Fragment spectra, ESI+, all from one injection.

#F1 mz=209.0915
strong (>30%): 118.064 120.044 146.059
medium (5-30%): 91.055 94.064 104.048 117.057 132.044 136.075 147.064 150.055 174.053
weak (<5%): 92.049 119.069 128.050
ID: [M+H]+ of Kynurenine (C10H12N2O3); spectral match. Nc1ccccc1C(=O)CC(N)C(=O)O. (Organic oxygen compounds / Organooxygen compounds). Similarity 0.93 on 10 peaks. Observed at 30 s.
Annotated peaks: m/z 174.053 C10H8NO2+ (H2O + NH3 lost); m/z 146.059 C9H8NO+ (CH5NO2 lost); m/z 136.075 C8H10NO+ (*CC(=O)c1ccccc1N); m/z 132.044 C8H6NO+ (C2H7NO2 lost); m/z 120.044 C7H6NO+ (*C(=O)c1ccccc1N); m/z 118.064 C8H8N+ (C2H5NO3 lost); m/z 94.064 C6H8N+ (*c1ccccc1N); m/z 91.055 C7H7+

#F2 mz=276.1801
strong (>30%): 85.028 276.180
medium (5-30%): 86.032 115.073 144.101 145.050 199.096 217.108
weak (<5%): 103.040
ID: Level 3: CAR 6:0;O | C13H25NO5 | [M+H]+. Observed at 57 s.
Annotated peaks: m/z 276.180 precursor; m/z 217.108 C10H17O5+ (C3H9N lost); m/z 199.096 C10H15O4+ (C3H11NO lost); m/z 145.050 C6H9O4+; m/z 144.101 C7H14NO2+; m/z 103.040 C4H7O3+; m/z 85.028 C4H5O2+

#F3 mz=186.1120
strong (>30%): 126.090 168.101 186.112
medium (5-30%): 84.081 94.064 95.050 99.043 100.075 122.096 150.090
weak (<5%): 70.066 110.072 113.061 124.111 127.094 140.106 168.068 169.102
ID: Ion C9H16NO3+, likely [M+H]+ of C9H15NO3; structure open. (p = 0.86). Observed at 18 s.
Annotated peaks: m/z 186.112 precursor; m/z 168.101 C9H14NO2+ (H2O lost); m/z 150.090 C9H12NO+ (2 H2O lost); m/z 140.106 C8H14NO+ (CH2O2 lost); m/z 126.090 C7H12NO+ (C2H4O2 lost); m/z 124.111 C8H14N+ (CH2O3 lost); m/z 122.096 C8H12N+ (CH2O2 + H2O lost); m/z 113.061 C6H9O2+ (C3H7NO lost); m/z 100.075 C5H10NO+ (C4H6O2 lost); m/z 99.043 C5H7O2+ (C4H9NO lost); m/z 95.050 C6H7O+ (C3H9NO2 lost); m/z 94.064 C6H8N+ (C3H8O3 lost); m/z 84.081 C5H10N+; m/z 70.066 C4H8N+

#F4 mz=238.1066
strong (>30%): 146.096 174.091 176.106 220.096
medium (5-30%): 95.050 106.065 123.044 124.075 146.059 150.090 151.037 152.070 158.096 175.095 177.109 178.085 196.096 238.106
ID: Ion C12H16NO4+, likely [M+H]+ of C12H15NO4; structure open. (p = 0.75). Observed at 26 s.
Annotated peaks: m/z 238.106 precursor; m/z 220.096 C12H14NO3+ (H2O lost); m/z 196.096 C10H14NO3+ (C2H2O lost); m/z 178.085 C10H12NO2+ (C2H4O2 lost); m/z 176.106 C11H14NO+ (CH2O3 lost); m/z 174.091 C11H12NO+ (CH2O2 + H2O lost); m/z 158.096 C11H12N+ (CH4O4 lost); m/z 152.070 C8H10NO2+ (C4H6O2 lost); m/z 151.037 C8H7O3+ (C4H9NO lost); m/z 150.090 C9H12NO+ (C3H4O3 lost); m/z 146.096 C10H12N+ (C2H4O4 lost); m/z 146.059 C9H8NO+ (C3H8O3 lost); m/z 124.075 C7H10NO+; m/z 123.044 C7H7O2+; m/z 106.065 C7H8N+; m/z 95.050 C6H7O+

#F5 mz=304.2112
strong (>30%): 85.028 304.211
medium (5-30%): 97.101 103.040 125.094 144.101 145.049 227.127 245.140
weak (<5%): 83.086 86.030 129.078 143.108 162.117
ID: Level 3: CAR 8:0;O | C15H29NO5 | [M+H]+. Observed at 221 s.
Annotated peaks: m/z 304.211 precursor; m/z 245.140 C12H21O5+ (C3H9N lost); m/z 227.127 C12H19O4+ (C3H11NO lost); m/z 145.049 C6H9O4+; m/z 144.101 C7H14NO2+; m/z 125.094 C8H13O+; m/z 103.040 C4H7O3+; m/z 97.101 C7H13+; m/z 85.028 C4H5O2+

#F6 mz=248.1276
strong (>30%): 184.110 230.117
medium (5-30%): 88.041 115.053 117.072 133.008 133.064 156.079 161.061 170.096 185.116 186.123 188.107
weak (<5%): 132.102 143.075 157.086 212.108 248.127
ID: Ion C14H18NO3+, likely [M+H]+ of C14H17NO3; structure open. (p = 0.84). Observed at 44 s.
Annotated peaks: m/z 248.127 precursor; m/z 230.117 C14H16NO2+ (H2O lost); m/z 212.108 C14H14NO+ (2 H2O lost); m/z 188.107 C12H14NO+ (C2H4O2 lost); m/z 184.110 C13H14N+ (CH2O2 + H2O lost); m/z 170.096 C12H12N+ (C2H6O3 lost); m/z 161.061 C10H9O2+ (C4H9NO lost); m/z 157.086 C8H13O3+ (C6H5N lost); m/z 156.079 C11H10N+ (C3H8O3 lost); m/z 133.064 C9H9O+; m/z 132.102 C6H14NO2+; m/z 115.053 C9H7+; m/z 88.041 C3H6NO2+

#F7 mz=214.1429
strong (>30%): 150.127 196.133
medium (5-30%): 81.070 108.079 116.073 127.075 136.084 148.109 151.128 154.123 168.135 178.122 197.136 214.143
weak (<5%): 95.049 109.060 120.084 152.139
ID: Ion C11H20NO3+, likely [M+H]+ of C11H19NO3; structure open. (p = 0.91). Observed at 30 s.
Annotated peaks: m/z 214.143 precursor; m/z 196.133 C11H18NO2+ (H2O lost); m/z 178.122 C11H16NO+ (2 H2O lost); m/z 154.123 C9H16NO+ (C2H4O2 lost); m/z 150.127 C10H16N+ (CH2O2 + H2O lost); m/z 127.075 C7H11O2+ (C4H9NO lost); m/z 108.079 C7H10N+; m/z 81.070 C6H9+

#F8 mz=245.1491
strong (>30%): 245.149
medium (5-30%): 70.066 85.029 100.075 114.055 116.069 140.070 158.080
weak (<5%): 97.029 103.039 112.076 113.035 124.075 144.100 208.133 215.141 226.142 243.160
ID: Ion formula C11H21N2O4+; adduct and structure open. (p = 0.98). Observed at 21 s.
Annotated peaks: m/z 245.149 precursor; m/z 215.141 C10H19N2O3+ (CH2O lost); m/z 158.080 C7H12NO3+ (C4H9NO lost); m/z 144.100 C7H14NO2+; m/z 140.070 C7H10NO2+; m/z 124.075 C7H10NO+; m/z 116.069 C5H10NO2+; m/z 114.055 C5H8NO2+; m/z 113.035 C4H5N2O2+; m/z 112.076 C6H10NO+; m/z 103.039 C4H7O3+; m/z 100.075 C5H10NO+; m/z 97.029 C5H5O2+; m/z 85.029 C4H5O2+; m/z 70.066 C4H8N+

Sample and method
Source given for the study: food metagenome
Instrument: maXis
Study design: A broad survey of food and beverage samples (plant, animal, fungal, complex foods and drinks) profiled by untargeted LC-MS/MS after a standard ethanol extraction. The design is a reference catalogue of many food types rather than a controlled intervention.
This injection: extract: ethanol-water (19:1); method: C18 reverse phase UHPLC, ESI positive, Bruker maXis impact HD; material: Mouse; setting: solid material, frozen
Study: GFOP - Food - Beverage - Data set 1
Keywords: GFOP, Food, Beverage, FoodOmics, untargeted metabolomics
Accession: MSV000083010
